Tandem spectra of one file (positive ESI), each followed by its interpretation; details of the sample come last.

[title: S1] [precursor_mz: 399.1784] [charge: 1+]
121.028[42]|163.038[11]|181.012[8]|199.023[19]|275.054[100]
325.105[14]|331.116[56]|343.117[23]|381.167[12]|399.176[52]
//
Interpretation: Composition C23H27O6+; not identified further. It comes off at 10.0 min.
Fragment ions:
  399.176 = precursor
  381.167 = C23H25O5+ (loss of H2O)
  343.117 = C19H19O6+ (loss of C4H8)
  331.116 = C18H19O6+ (loss of C5H8)
  325.105 = C19H17O5+ (loss of C4H10O)
  275.054 = C14H11O6+ (loss of C9H16)
  199.023 = C8H7O6+
  181.012 = C8H5O5+
  163.038 = C9H7O3+
  121.028 = C7H5O2+

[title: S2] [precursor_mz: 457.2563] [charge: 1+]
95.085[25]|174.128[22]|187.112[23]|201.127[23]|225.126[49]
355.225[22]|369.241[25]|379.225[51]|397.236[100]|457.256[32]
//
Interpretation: Composition C27H37O6+; not identified further. It comes off at 10.0 min.
Fragment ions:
  457.256 = precursor
  397.236 = C25H33O4+ (loss of C2H4O2)
  379.225 = C25H31O3+ (loss of C2H6O3)
  369.241 = C24H33O3+ (loss of C3H4O3)
  355.225 = C23H31O3+ (loss of C4H6O3)
  225.126 = C16H17O+
  201.127 = C14H17O+
  187.112 = C13H15O+
  95.085 = C7H11+

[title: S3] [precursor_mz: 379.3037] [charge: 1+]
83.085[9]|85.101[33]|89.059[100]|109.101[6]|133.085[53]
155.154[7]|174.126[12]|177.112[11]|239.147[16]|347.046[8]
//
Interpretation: Composition C20H43O6+; not identified further. Likely class: Organooxygen compounds. It comes off at 10.2 min.
Fragment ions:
  239.147 = C10H23O6+ (loss of C10H20)
  177.112 = C8H17O4+
  133.085 = C6H13O3+
  109.101 = C8H13+
  89.059 = C4H9O2+
  85.101 = C6H13+
  83.085 = C6H11+

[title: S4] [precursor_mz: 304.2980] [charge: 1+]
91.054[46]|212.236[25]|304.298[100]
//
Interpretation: Composition C21H38N+; not identified further. It comes off at 10.2 min.
Fragment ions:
  304.298 = precursor
  212.236 = C14H30N+ (loss of C7H8)
  91.054 = C7H7+

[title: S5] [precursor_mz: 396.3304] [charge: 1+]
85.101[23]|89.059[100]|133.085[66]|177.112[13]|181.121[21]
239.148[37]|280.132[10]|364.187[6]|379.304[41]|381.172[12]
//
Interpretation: Ion C20H46NO6+, likely [M+NH4]+ of C20H42O6; structure open. It comes off at 10.3 min.
Possible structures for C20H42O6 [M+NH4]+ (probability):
  2-[2-[2-[2-(2-decoxyethoxy)ethoxy]ethoxy]ethoxy]ethanol, CCCCCCCCCCOCCOCCOCCOCCOCCO 0.52
  CCCCC(C)CCCCOCCOCCOCCOCCOCCO 0.06
  CCCCCCC(C)CCOCCOCCOCCOCCOCCO 0.05
  CC(C)CCCCCCCOCCOCCOCCOCCOCCO 0.04
  CCCCCC(C)CCCOCCOCCOCCOCCOCCO 0.04
  other 0.29
Fragment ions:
  379.304 = C20H43O6+ (loss of NH3)
  239.148 = C10H23O6+ (loss of C10H23N)
  181.121 = C11H17O2+
  177.112 = C8H17O4+
  133.085 = C6H13O3+
  89.059 = C4H9O2+
  85.101 = C6H13+

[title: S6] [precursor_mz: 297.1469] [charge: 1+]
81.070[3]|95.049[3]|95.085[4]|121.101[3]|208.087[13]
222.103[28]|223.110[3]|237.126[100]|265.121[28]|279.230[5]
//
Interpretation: Composition C19H21O3+; not identified further. It comes off at 10.3 min.
Fragment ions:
  265.121 = C18H17O2+ (loss of CH4O)
  237.126 = C17H17O+ (loss of C2H4O2)
  222.103 = C16H14O+•
  208.087 = C15H12O+•
  95.085 = C7H11+

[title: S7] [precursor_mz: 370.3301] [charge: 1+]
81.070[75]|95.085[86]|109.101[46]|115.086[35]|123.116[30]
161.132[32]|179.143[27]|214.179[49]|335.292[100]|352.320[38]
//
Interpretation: Composition C22H44NO3+; not identified further. It comes off at 10.4 min.
Fragment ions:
  352.320 = C22H42NO2+ (loss of H2O)
  335.292 = C22H39O2+ (loss of H2O + NH3)
  214.179 = C12H24NO2+ (loss of C10H20O)
  179.143 = C12H19O+ (loss of C10H25NO2)
  161.132 = C12H17+
  123.116 = C9H15+
  109.101 = C8H13+
  95.085 = C7H11+
  81.070 = C6H9+

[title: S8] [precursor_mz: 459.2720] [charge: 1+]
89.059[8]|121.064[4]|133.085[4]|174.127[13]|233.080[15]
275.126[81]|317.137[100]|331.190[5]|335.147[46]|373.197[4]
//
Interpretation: Tentative composition C27H39O6+. It comes off at 10.5 min.
Fragment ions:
  335.147 = C18H23O6+ (loss of C9H16)
  317.137 = C18H21O5+ (loss of C9H18O)
  275.126 = C16H19O4+ (loss of C11H20O2)
  233.080 = C13H13O4+

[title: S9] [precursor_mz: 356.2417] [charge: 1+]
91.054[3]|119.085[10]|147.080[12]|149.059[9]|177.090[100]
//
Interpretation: Composition C19H34NO5+; not identified further. Likely class: Benzodioxoles. It comes off at 10.6 min.
Fragment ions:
  177.090 = C11H13O2+ (loss of C8H21NO3)
  149.059 = C9H9O2+
  147.080 = C10H11O+
  119.085 = C9H11+

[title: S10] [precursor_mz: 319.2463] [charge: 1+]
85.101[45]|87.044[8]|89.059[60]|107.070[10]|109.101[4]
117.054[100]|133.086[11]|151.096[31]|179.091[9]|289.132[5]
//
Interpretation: Ion C17H35O5+, likely [M+H]+ of C17H34O5; structure open. It comes off at 10.7 min.
Possible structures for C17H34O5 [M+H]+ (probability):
  methyl 2-[2-(2-decoxyethoxy)ethoxy]acetate, CCCCCCCCCCOCCOCCOCC(=O)OC 0.17
  other 0.83
Fragment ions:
  179.091 = C7H15O5+ (loss of C10H20)
  151.096 = C6H15O4+ (loss of C11H20O)
  117.054 = C5H9O3+
  109.101 = C8H13+
  107.070 = C4H11O3+
  87.044 = C4H7O2+
  85.101 = C6H13+

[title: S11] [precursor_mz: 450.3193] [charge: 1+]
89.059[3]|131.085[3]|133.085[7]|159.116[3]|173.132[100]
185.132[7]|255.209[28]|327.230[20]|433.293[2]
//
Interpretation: Composition C26H44NO5+; not identified further. Likely class: Prenol lipids. It comes off at 10.7 min.
Fragment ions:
  255.209 = C19H27+ (loss of C7H17NO5)
  185.132 = C14H17+
  173.132 = C13H17+

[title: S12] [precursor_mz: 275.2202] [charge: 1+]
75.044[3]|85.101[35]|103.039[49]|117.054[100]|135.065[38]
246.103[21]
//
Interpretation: Ion C15H31O4+, likely [M+H]+ of C15H30O4; structure open. It comes off at 10.7 min.
Fragment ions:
  135.065 = C5H11O4+ (loss of C10H20)
  117.054 = C5H9O3+ (loss of C10H22O)
  103.039 = C4H7O3+ (loss of C11H24O)
  85.101 = C6H13+ (loss of C9H18O4)

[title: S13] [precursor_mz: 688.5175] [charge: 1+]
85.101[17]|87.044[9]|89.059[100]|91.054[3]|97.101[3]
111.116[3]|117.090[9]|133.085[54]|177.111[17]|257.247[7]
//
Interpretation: Ion C34H74NO12+, likely [M+NH4]+ of C34H70O12; structure open. It comes off at 10.8 min.
Possible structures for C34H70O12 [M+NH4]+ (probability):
  CCCCCCCCCCCCOCCOCCOCCOCCOCCOCCOCCOCCOCCOCCOCCO 0.46
  CCCCCCCCCCOCC(C)OCC(C)OCCOCCOCCOCCOCCOCCOCCOCCOCCO (in silico) 0.06
  other 0.48
Fragment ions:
  257.247 = C16H33O2+
  177.111 = C8H17O4+
  133.085 = C6H13O3+
  117.090 = C6H13O2+
  89.059 = C4H9O2+
  87.044 = C4H7O2+
  85.101 = C6H13+

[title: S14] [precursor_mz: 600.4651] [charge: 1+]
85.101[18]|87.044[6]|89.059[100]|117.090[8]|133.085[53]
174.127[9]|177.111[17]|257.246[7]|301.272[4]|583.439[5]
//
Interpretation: Ion C30H66NO10+, likely [M+NH4]+ of C30H62O10; structure open. Likely class: Organooxygen compounds. It comes off at 10.8 min.
Possible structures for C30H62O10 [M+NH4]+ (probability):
  CCCCCCCCCCOCC(C)OCC(C)OCCOCCOCCOCCOCCOCCOCCO 0.51
  Polidocanol, CCCCCCCCCCCCOCCOCCOCCOCCOCCOCCOCCOCCOCCO 0.03
  other 0.46
Fragment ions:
  583.439 = C30H63O10+ (loss of NH3)
  301.272 = C18H37O3+
  257.246 = C16H33O2+
  177.111 = C8H17O4+
  174.127 = C12H16N+
  133.085 = C6H13O3+
  117.090 = C6H13O2+
  89.059 = C4H9O2+
  87.044 = C4H7O2+
  85.101 = C6H13+

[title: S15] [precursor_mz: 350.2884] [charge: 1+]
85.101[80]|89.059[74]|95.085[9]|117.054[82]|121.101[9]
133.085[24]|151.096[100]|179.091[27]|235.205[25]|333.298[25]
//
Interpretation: Ion C18H40NO5+, likely [M+NH4]+ of C18H36O5; structure open. It comes off at 10.8 min.
Possible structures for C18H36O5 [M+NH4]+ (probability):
  CCCCCCCCCCCOCCOCCOCC(=O)OC (in silico) 0.08
  CCCCCCCCCCCOCCOCCOCCOC=O (in silico) 0.04
  other 0.88
Fragment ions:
  235.205 = C16H27O+ (loss of C2H13NO4)
  179.091 = C7H15O5+ (loss of C11H25N)
  151.096 = C6H15O4+ (loss of C12H25NO)
  121.101 = C9H13+
  117.054 = C5H9O3+
  95.085 = C7H11+
  85.101 = C6H13+

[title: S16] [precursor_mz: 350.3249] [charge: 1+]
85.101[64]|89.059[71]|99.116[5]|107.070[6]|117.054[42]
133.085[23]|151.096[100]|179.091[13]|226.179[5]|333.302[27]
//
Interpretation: Ion C19H44NO4+, likely [M+NH4]+ of C19H40O4; structure open. Likely class: Organooxygen compounds. It comes off at 10.8 min.
Possible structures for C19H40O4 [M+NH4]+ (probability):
  2-[2-(2-tridecoxyethoxy)ethoxy]ethanol, CCCCCCCCCCCCCOCCOCCOCCO 0.48
  other 0.52
Fragment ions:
  151.096 = C6H15O4+ (loss of C13H29N)
  117.054 = C5H9O3+
  107.070 = C4H11O3+
  99.116 = C7H15+
  85.101 = C6H13+

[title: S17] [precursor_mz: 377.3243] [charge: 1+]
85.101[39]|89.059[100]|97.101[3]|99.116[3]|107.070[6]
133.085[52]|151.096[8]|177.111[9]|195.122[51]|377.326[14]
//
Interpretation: Composition C21H45O5+; not identified further. Likely class: Organooxygen compounds. It comes off at 10.9 min.
Fragment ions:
  377.326 = precursor
  195.122 = C8H19O5+ (loss of C13H26)
  151.096 = C6H15O4+
  107.070 = C4H11O3+
  85.101 = C6H13+

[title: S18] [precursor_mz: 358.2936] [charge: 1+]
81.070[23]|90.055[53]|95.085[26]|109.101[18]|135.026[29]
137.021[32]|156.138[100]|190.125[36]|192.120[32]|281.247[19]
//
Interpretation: Composition C20H40NO4+; not identified further. It comes off at 10.9 min.
Fragment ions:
  281.247 = C18H33O2+ (loss of C2H7NO2)
  156.138 = C9H18NO+
  109.101 = C8H13+
  95.085 = C7H11+
  90.055 = C3H8NO2+
  81.070 = C6H9+

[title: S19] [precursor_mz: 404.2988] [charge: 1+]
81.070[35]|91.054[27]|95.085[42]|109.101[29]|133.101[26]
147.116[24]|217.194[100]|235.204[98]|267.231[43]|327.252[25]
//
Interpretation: Ion C21H42NO6+, likely [M+NH4]+ of C21H38O6; structure open. It comes off at 11.0 min.
Fragment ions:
  327.252 = C19H35O4+ (loss of C2H7NO2)
  267.231 = C17H31O2+ (loss of C4H11NO4)
  217.194 = C16H25+ (loss of C5H17NO6)
  147.116 = C11H15+
  133.101 = C10H13+
  109.101 = C8H13+
  95.085 = C7H11+
  91.054 = C7H7+
  81.070 = C6H9+

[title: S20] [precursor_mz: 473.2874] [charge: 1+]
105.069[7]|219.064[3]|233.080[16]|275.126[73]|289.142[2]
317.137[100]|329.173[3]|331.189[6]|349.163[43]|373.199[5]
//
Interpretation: Composition C28H41O6+; not identified further. It comes off at 11.0 min.
Fragment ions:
  373.199 = C22H29O5+ (loss of C6H12O)
  349.163 = C19H25O6+ (loss of C9H16)
  331.189 = C20H27O4+ (loss of C8H14O2)
  317.137 = C18H21O5+ (loss of C10H20O)
  275.126 = C16H19O4+ (loss of C12H22O2)
  233.080 = C13H13O4+
  105.069 = C8H9+

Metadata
Source given for the study: environmental samples
MS platform: Q Exactive
Study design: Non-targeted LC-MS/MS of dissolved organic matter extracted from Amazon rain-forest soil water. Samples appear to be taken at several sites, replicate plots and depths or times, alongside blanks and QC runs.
Sample: material: soil dissolved organic matter; extract: solid phase extraction (PPL), methanol; method: C18 reverse phase, positive mode, Q Exactive
Data set: Soil DOM
Tags: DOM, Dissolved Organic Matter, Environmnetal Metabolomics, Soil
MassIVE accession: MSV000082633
